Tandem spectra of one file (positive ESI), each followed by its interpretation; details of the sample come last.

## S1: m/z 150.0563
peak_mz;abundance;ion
87.0245;1.2;
102.0529;5.4;C4H8NO2+ (CH4S lost)
104.0515;38.1;C4H10NS+ (CH2O2 lost)
105.0545;1.2;
133.0298;36.1;C5H9O2S+ (NH3 lost)
134.0330;1.9;
135.0260;1.0;
150.0560;100.0;C5H12NO2S+ (precursor)
Identity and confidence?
Best structure, with high confidence: Methionine, CSCCC(N)C(=O)O (C5H11NO2S, [M+H]+). Likely class: Carboxylic acids and derivatives. RT 0.4 min.
Chance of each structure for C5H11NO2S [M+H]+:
  Methionine, CSCCC(N)C(=O)O: 91%
  none of these: 9%

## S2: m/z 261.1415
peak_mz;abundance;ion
84.0424;12.4;C4H6NO+
86.0956;46.1;C5H12N+
129.0641;11.3;C5H9N2O2+
132.1000;27.4;C6H14NO2+
147.1097;11.4;
185.1274;11.4;C9H17N2O2+ (C2H4O3 lost)
197.1254;32.9;C10H17N2O2+ (CH2O2 + H2O lost)
242.1476;39.6;
243.1311;100.0;C11H19N2O4+ (H2O lost)
244.1337;16.0;
Best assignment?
Ion C11H21N2O5+, likely [M+H]+ of C11H20N2O5; structure open. Likely class: Carboxylic acids and derivatives. RT 1.5 min.
Chance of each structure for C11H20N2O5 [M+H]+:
  Glu-Leu, CC(C)CC(NC(=O)C(N)CCC(=O)O)C(=O)O: 17%
  glutamylisoleucine, CCC(C)C(NC(=O)C(N)CCC(=O)O)C(=O)O: 14%
  gamma-Glutamylleucine, CC(C)CC(NC(=O)CCC(N)C(=O)O)C(=O)O: 5%
  none of these: 64%

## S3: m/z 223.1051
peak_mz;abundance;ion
86.0952;16.1;C5H12N+
120.0793;100.0;C8H10N+
121.0811;7.1;
129.0999;12.6;
130.0874;7.6;
166.0845;68.7;C9H12NO2+ (C2H3NO lost)
167.0867;12.0;
175.1162;8.9;
177.0987;32.2;
223.1045;66.0;C11H15N2O3+ (precursor)
Annotation?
Glycyl-phenylalanine, NCC(=O)NC(Cc1ccccc1)C(=O)O or a close isomer (C11H14N2O3, [M+H]+). Likely class: Carboxylic acids and derivatives. RT 1.8 min.
Chance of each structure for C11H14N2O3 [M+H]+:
  Glycyl-phenylalanine, NCC(=O)NC(Cc1ccccc1)C(=O)O: 95%
  none of these: 5%

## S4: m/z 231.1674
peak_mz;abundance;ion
84.0792;3.2;C5H10N+
86.0957;18.5;C5H12N+
129.0996;2.2;
130.0841;2.4;C6H12NO2+
132.1006;11.6;C6H14NO2+ (C5H9NO lost)
136.0741;1.6;C8H10NO+ (C3H13NO2 lost)
147.1110;6.1;C6H15N2O2+ (C5H8O lost)
185.1640;7.7;C10H21N2O+ (CH2O2 lost)
187.1437;4.3;C9H19N2O2+ (C2H4O lost)
231.1679;100.0;C11H23N2O3+ (precursor)
Identity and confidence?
Ion C11H23N2O3+, likely [M+H]+ of C11H22N2O3; structure open. Likely class: Carboxylic acids and derivatives. RT 1.8 min.

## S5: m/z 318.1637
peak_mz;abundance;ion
84.0809;30.0;C5H10N+
86.0951;59.3;C5H12N+
132.0999;95.2;C6H14NO2+
143.1148;29.3;
159.0753;43.1;C6H11N2O3+
175.1168;27.1;
187.0689;100.0;C7H11N2O4+
189.1218;50.2;C8H17N2O3+
316.1769;37.2;
318.1650;76.7;C13H24N3O6+ (precursor)
What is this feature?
Ion C13H24N3O6+, likely [M+H]+ of C13H23N3O6; structure open. RT 1.9 min.

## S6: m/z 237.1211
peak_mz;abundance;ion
84.0804;6.9;C5H10N+
86.0961;7.3;C5H12N+
88.0377;6.8;C3H6NO2+
120.0791;53.5;C8H10N+
121.0819;5.7;
149.0574;6.7;C9H9O2+ (C3H8N2O lost)
166.0844;100.0;C9H12NO2+ (C3H5NO lost)
167.0876;6.0;
192.0641;6.2;C10H10NO3+ (C2H7N lost)
237.1219;77.0;C12H17N2O3+ (precursor)
Identity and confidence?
Ion C12H17N2O3+, likely [M+H]+ of C12H16N2O3; structure open. Likely class: Carboxylic acids and derivatives. RT 1.9 min.
Chance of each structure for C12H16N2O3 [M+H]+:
  Ala-phe, CC(N)C(=O)NC(Cc1ccccc1)C(=O)O: 26%
  beta-Ala-Phe, NCCC(=O)NC(Cc1ccccc1)C(=O)O: 5%
  2-[[2-(methylamino)acetyl]amino]-3-phenylpropanoic acid, CNCC(=O)NC(Cc1ccccc1)C(=O)O (in silico): 3%
  none of these: 66%

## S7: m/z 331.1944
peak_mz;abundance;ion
86.0956;100.0;C5H12N+
116.0687;19.9;C5H10NO2+
132.0996;24.1;
185.1619;37.4;C10H21N2O+
186.1214;28.6;C8H16N3O2+
201.0864;24.7;C8H13N2O4+
213.1580;95.4;C11H21N2O2+
214.1161;39.6;C9H16N3O3+
227.1737;27.0;C12H23N2O2+
331.1982;21.5;C14H27N4O5+ (precursor)
Best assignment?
Ion C14H27N4O5+, likely [M+H]+ of C14H26N4O5; structure open. RT 1.9 min.

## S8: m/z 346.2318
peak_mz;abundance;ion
86.0962;100.0;C5H12N+
110.0704;17.8;C5H8N3+
129.1011;25.9;C6H13N2O+
147.1101;21.4;C6H15N2O2+
199.1792;43.9;C11H23N2O+
215.1352;22.6;
227.1724;96.2;C12H23N2O2+
328.2207;19.7;C16H30N3O4+ (H2O lost)
344.1774;31.4;
346.2333;56.4;C16H32N3O5+ (precursor)
Identity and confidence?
Ion C16H32N3O5+, likely [M+H]+ of C16H31N3O5; structure open. RT 2.1 min.

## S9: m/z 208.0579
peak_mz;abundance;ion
144.0423;3.9;
162.0527;100.0;C9H8NO2+ (CH2O2 lost)
163.0557;8.2;
190.0470;35.0;C10H8NO3+ (H2O lost)
191.0501;3.3;
208.0578;43.5;C10H10NO4+ (precursor)
Annotation?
Ion C10H10NO4+, likely [M+H]+ of C10H9NO4; structure open. RT 2.1 min.
Chance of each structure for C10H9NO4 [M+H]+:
  2-(6-hydroxy-2-oxo-1,3-dihydroindol-3-yl)acetic acid, O=C(O)CC1C(=O)Nc2cc(O)ccc21: 8%
  2-(7-hydroxy-2-oxo-1,3-dihydroindol-3-yl)acetic acid, O=C(O)CC1C(=O)Nc2c(O)cccc21: 7%
  2-(5-hydroxy-2-oxo-1,3-dihydroindol-3-yl)acetic acid, O=C(O)CC1C(=O)Nc2ccc(O)cc21 (in silico): 5%
  none of these: 80%

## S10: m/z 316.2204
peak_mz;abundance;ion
86.0957;100.0;C5H12N+
159.1096;51.8;
171.1464;37.8;C9H19N2O+
173.1271;59.4;C8H17N2O2+
187.1048;34.6;C8H15N2O3+
199.1422;82.5;C10H19N2O2+
199.1775;40.6;C11H23N2O+
201.1223;87.5;C9H17N2O3+
227.1744;34.4;C12H23N2O2+ (C3H7NO2 lost)
316.2198;28.3;C15H30N3O4+ (precursor)
What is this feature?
Ion C15H30N3O4+, likely [M+H]+ of C15H29N3O4; structure open. RT 2.2 min.

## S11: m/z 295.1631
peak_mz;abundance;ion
84.0816;4.8;
86.0958;9.3;C5H12N+
91.0545;4.4;C7H7+
119.0464;7.4;
120.0785;14.6;C8H10N+
130.0842;3.6;C6H12NO2+
136.0742;100.0;C8H10NO+
137.0766;6.9;
147.1105;7.3;
295.1617;35.2;C15H23N2O4+ (precursor)
Identity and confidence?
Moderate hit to H-Tyr-Leu-OH, CC(C)CC(NC(=O)C(N)Cc1ccc(O)cc1)C(=O)O; C15H22N2O4 as [M+H]+. The formula is firmer than the structure. Ambiguous: H-Tyr-Ile-OH (CCC(C)C(NC(=O)C(N)Cc1ccc(O)cc1)C(=O)O) fits too. Belongs to Organic acids and derivatives / Carboxylic acids and derivatives. RT 2.2 min.

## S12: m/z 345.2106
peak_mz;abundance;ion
86.0962;100.0;C5H12N+
141.0994;23.5;
186.1217;42.4;C8H16N3O2+
187.1052;29.9;C8H15N2O3+
200.1370;58.4;C9H18N3O2+
201.1213;35.2;C9H17N2O3+
214.1160;34.5;C9H16N3O3+
228.1317;75.1;C10H18N3O3+
229.1165;45.9;C10H17N2O4+
345.2106;63.6;C15H29N4O5+ (precursor)
Identity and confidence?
Ion C15H29N4O5+, likely [M+H]+ of C15H28N4O5; structure open. RT 2.2 min.

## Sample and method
Species: Mus musculus
Instrument: maXis
Preparation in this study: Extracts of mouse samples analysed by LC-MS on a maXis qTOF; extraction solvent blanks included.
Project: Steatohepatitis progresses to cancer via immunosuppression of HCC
